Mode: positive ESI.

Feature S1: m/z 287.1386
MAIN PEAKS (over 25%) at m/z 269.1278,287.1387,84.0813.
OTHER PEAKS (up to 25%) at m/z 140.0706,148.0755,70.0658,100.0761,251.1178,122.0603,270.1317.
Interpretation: Level 4: C16H19N2O3+. Observed at 2.4 min.

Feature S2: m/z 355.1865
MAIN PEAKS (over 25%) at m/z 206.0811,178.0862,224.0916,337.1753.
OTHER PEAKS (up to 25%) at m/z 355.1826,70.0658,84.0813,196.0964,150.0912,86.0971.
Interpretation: Tentative composition C17H27N2O6+. Observed at 2.7 min.

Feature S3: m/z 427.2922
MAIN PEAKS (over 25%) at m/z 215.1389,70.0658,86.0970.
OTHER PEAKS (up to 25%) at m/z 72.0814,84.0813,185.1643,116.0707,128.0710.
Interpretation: Likely formula C21H38N4O5 ([M+H]+, ion C21H39N4O5+). Likely class: Polypeptides. Observed at 2.8 min.
Chance of each structure for C21H38N4O5 [M+H]+: CC(C)CC(NC(=O)C(N)C(C)C)C(=O)N1CCCC1C(=O)NC(C(=O)O)C(C)C 15%; CCC(C)C(NC(=O)C(N)C(C)C)C(=O)N1CCCC1C(=O)NC(C(=O)O)C(C)C (in silico) 7%; not listed 78%

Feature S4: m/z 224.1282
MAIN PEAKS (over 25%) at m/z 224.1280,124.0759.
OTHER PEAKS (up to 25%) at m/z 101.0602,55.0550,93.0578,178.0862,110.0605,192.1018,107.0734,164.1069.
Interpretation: The ion is C12H18NO3+. Observed at 2.9 min.

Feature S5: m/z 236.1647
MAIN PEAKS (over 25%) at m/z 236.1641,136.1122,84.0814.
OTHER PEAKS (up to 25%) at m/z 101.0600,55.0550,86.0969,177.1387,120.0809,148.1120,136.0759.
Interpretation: Main product ions: 136.1122 C9H14N+, 120.0809 C8H10N+, 101.0600 C5H9O2+, 86.0969 C5H12N+, 84.0814 C5H10N+, 55.0550 C4H7+. The ion is C14H22NO2+. Observed at 2.5 min.

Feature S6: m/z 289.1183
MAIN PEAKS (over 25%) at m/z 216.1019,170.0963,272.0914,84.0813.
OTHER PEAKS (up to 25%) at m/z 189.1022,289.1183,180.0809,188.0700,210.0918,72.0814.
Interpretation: Fragments: 272.0914 C15H14NO4+, 216.1019 C13H14NO2+, 189.1022 C11H13N2O+, 180.0809 C13H10N+, 170.0963 C12H12N+, 84.0813 C5H10N+. Likely formula C15H16N2O4 ([M+H]+, ion C15H17N2O4+). Observed at 2.2 min.
Chance of each structure for C15H16N2O4 [M+H]+: O=C(O)CCC1NC(C(=O)O)Cc2c1[nH]c1ccccc21 27%; not listed 73%

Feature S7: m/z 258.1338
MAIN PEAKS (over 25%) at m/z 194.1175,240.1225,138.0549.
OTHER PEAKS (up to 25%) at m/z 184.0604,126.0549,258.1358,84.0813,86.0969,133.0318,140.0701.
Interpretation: The ion is C12H20NO5+. This ion alone may not settle the call. Observed at 2.5 min.

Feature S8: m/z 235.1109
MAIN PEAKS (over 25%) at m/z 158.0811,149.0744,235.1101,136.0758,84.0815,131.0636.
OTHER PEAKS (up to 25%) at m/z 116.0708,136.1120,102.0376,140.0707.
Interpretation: Fragment formulas: 158.0811 C7H12NO3+, 149.0744 C5H13N2OS+. Likely formula C9H18N2O3S ([M+H]+, ion C9H19N2O3S+). Likely class: Carboxylic acids and derivatives. Observed at 2.4 min.

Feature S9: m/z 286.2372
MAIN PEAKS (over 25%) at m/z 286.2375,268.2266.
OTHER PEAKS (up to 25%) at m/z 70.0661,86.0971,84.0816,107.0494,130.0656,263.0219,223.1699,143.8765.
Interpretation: The ion is C16H32NO3+. Observed at 3.4 min.

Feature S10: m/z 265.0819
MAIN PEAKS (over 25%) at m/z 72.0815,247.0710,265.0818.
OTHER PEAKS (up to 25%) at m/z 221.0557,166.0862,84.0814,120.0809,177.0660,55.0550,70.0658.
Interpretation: Fragments: 247.0710 C12H11N2O4+, 221.0557 C10H9N2O4+, 166.0862 C9H12NO2+. Level 4: C12H12N2O5 | [M+H]+. Observed at 1.9 min.

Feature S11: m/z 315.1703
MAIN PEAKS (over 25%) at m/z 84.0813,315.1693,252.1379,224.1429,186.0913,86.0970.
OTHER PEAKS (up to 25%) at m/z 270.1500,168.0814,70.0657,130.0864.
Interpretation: The ion is C18H23N2O3+. Observed at 2.7 min.

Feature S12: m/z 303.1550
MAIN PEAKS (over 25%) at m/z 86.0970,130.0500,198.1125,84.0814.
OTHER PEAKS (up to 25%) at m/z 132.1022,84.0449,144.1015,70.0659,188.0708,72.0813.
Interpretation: Peaks explained: 198.1125 C10H16NO3+, 130.0500 C5H8NO3+, 86.0970 C5H12N+. Likely formula C13H22N2O6 ([M+H]+, ion C13H23N2O6+). Observed at 2.3 min.
Chance of each structure for C13H22N2O6 [M+H]+: CCC(C)C(NC(=O)CCC(NC(C)=O)C(=O)O)C(=O)O (in silico) 8%; CC(=O)NC(CCC(=O)NC(CC(C)C)C(=O)O)C(=O)O (in silico) 5%; not listed 87%

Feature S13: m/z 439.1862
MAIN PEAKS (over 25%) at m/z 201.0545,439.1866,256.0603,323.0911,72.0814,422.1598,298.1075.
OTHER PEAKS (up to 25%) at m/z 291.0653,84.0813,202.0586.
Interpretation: Main product ions: 422.1598 C24H24NO6+, 323.0911 C19H15O5+, 298.1075 C17H16NO4+, 256.0603 C14H10NO4+, 201.0545 C12H9O3+, 72.0814 C4H10N+. Tentative composition C24H27N2O6+. Observed at 3.0 min.

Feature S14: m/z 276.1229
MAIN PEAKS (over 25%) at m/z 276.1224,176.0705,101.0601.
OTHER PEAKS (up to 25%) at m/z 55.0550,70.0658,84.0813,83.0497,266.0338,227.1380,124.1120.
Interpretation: The ion is C15H18NO4+. Observed at 2.3 min.

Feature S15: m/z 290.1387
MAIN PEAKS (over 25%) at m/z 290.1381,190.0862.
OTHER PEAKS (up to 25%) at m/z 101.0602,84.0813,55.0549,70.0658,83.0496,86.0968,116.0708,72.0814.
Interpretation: Fragment formulas: 190.0862 C11H12NO2+, 101.0602 C5H9O2+. The ion is C16H20NO4+. Observed at 2.5 min.

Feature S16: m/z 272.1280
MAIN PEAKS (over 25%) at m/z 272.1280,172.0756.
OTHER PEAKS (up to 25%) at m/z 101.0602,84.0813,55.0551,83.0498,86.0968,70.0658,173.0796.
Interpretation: Fragments: 172.0756 C11H10NO+, 101.0602 C5H9O2+. The ion is C16H18NO3+. Observed at 2.8 min.

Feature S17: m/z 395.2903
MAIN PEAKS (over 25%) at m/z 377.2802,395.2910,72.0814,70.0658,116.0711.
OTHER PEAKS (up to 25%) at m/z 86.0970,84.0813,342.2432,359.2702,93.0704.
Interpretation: Likely formula C22H38N2O4 ([M+H]+, ion C22H39N2O4+). Observed at 3.4 min.

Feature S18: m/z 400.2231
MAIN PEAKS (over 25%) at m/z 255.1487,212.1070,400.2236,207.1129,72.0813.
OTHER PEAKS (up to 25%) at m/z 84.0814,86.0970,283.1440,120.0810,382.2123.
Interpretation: Best formula C22H29N3O4 as [M+H]+; not identified further. Observed at 3.1 min.

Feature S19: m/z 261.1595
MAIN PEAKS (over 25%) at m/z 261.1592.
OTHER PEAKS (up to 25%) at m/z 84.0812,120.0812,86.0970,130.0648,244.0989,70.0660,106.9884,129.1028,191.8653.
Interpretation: The ion is C15H21N2O2+. Observed at 3.0 min.
Chance of each structure: fenspiride, OC1=NCC2(CCN(CCc3ccccc3)CC2)O1 as [M+H]+ 5%; H-Leu-Phe-OH, CC(C)CC(N)C(=O)NC(Cc1ccccc1)C(=O)O as [M+H-H2O]+ 4%; O=CNCCCCCNC(=O)C=Cc1ccccc1 as [M+H]+ (in silico) 3%; not listed 88%

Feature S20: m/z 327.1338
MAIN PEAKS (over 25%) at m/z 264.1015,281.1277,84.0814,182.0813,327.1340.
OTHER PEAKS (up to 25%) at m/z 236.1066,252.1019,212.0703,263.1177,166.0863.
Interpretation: Fragment formulas: 264.1015 C17H14NO2+, 84.0814 C5H10N+. Likely formula C18H18N2O4 ([M+H]+, ion C18H19N2O4+). Observed at 3.1 min.
Chance of each structure for C18H18N2O4 [M+H]+: NC(CCCCN1C(=O)c2cccc3cccc(c23)C1=O)C(=O)O (in silico) 18%; not listed 82%

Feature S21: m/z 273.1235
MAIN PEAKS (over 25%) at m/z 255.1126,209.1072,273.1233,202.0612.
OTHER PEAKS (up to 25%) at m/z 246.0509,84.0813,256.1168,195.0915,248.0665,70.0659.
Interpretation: Likely formula C15H16N2O3 ([M+H]+, ion C15H17N2O3+). Likely class: Carboxylic acids and derivatives. Observed at 2.4 min.

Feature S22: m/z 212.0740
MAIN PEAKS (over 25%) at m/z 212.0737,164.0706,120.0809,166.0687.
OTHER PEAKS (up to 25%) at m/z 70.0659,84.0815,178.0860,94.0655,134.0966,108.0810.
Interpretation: Tentative composition C10H14NO2S+. Observed at 3.0 min.

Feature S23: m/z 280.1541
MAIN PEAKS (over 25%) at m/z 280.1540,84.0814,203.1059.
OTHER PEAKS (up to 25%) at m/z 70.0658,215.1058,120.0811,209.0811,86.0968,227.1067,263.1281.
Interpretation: Main product ions: 209.0811 C11H13O4+, 120.0811 C8H10N+, 84.0814 C5H10N+, 70.0658 C4H8N+. The ion is C15H22NO4+. Observed at 2.6 min.

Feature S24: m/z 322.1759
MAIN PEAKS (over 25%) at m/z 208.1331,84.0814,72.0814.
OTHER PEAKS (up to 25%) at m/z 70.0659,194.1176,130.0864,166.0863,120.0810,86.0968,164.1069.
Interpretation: Likely formula C16H23N3O4 ([M+H]+, ion C16H24N3O4+). Observed at 2.5 min.
Chance of each structure for C16H23N3O4 [M+H]+: Val-Gly-Phe, CC(C)C(N)C(=O)NCC(=O)NC(Cc1ccccc1)C(=O)O 18%; not listed 82%

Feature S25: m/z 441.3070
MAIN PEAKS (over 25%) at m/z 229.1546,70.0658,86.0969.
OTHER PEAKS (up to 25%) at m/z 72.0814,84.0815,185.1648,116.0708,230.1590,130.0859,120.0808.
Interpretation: Likely formula C22H40N4O5 ([M+H]+, ion C22H41N4O5+). Likely class: Polypeptides. Observed at 3.1 min.

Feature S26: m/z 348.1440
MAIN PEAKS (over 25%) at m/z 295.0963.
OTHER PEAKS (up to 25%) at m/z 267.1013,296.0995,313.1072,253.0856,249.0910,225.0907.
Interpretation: The ion is C18H22NO6+. Observed at 3.4 min.

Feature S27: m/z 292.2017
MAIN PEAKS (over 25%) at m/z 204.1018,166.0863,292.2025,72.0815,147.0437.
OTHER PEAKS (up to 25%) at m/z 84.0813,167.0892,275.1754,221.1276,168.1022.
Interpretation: Fragment formulas: 204.1018 C12H14NO2+, 166.0863 C9H12NO2+, 147.0437 C9H7O2+, 72.0815 C4H10N+. The ion is C16H26N3O2+. Observed at 3.0 min.

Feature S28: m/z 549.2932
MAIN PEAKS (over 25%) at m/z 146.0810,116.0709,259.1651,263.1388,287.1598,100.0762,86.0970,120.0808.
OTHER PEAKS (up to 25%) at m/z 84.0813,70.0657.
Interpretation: Likely formula C27H40N4O8 ([M+H]+, ion C27H41N4O8+). Likely class: Carboxylic acids and derivatives. Observed at 3.2 min.

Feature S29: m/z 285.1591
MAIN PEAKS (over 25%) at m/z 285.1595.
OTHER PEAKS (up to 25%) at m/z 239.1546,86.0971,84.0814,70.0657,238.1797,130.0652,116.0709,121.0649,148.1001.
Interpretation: Peaks explained: 239.1546 C16H19N2+, 86.0971 C5H12N+, 84.0814 C5H10N+. The ion is C17H21N2O2+. Observed at 3.0 min.
Chance of each structure for C17H20N2O2 [M+H]+: 3-phenyl-2-(3-pyridin-3-ylpropylamino)propanoic acid, O=C(O)C(Cc1ccccc1)NCCCc1cccnc1 24%; not listed 76%

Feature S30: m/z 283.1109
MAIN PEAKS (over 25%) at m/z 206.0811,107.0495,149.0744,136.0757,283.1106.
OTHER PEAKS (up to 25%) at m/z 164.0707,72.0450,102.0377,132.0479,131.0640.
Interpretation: Assigned ions: 206.0811 C11H12NO3+, 164.0707 C9H10NO2+, 149.0744 C5H13N2OS+, 136.0757 C8H10NO+, 107.0495 C7H7O+, 72.0450 C3H6NO+. Likely formula C13H18N2O3S ([M+H]+, ion C13H19N2O3S+). Observed at 3.2 min.
Chance of each structure for C13H18N2O3S [M+H]+: O=C(CCN=C(O)Cc1ccc(O)cc1)NCCS (in silico) 12%; not listed 88%

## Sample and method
Source: Rattus norvegicus
Mass spectrometer: Q Exactive
Study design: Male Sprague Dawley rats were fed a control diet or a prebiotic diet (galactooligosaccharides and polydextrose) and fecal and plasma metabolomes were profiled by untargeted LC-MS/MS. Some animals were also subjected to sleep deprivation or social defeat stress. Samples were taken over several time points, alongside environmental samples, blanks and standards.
Time: time point 1
Strain: Sprague Dawley
Extract: methanol-water methanol-water (1:1)
Treatment: control diet
Material: feces
Latitude and longitude as deposited: 42.06 N, 87.67 W
Method: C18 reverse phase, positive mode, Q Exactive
Dataset: ONR Primary - Stool and Plasma
Tags: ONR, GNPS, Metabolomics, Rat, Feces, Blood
